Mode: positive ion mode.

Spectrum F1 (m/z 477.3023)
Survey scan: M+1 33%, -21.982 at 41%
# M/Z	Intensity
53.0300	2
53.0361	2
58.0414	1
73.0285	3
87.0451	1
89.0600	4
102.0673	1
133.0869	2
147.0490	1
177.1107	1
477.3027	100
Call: C22H46NaO9+; most likely C22H46O9 as [M+Na]+. No structure assigned. Likely class: Organooxygen compounds. Another ion of the same compound would help confirm this. (p = 0.91). It comes off at 5.8 min. Collision energy 40.
Annotated peaks: 477.3027 precursor | 133.0869 C6H13O3+ | 89.0600 C4H9O2+ | 87.0451 C4H7O2+ | 73.0285 C3H5O2+

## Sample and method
Organism: Homo sapiens
Acquired on: Thermo Q Exactive HF-X Orbitrap
Study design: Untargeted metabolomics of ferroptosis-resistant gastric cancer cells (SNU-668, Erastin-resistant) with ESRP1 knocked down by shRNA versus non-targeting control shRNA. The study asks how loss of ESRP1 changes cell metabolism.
Sample: method: positive ion mode; genotype: ESRP1 knockdown (shRNA); strain: SNU-668 Erastin-resistant; material: gastric cancer cells; sample source: siESRP1_2
Dataset: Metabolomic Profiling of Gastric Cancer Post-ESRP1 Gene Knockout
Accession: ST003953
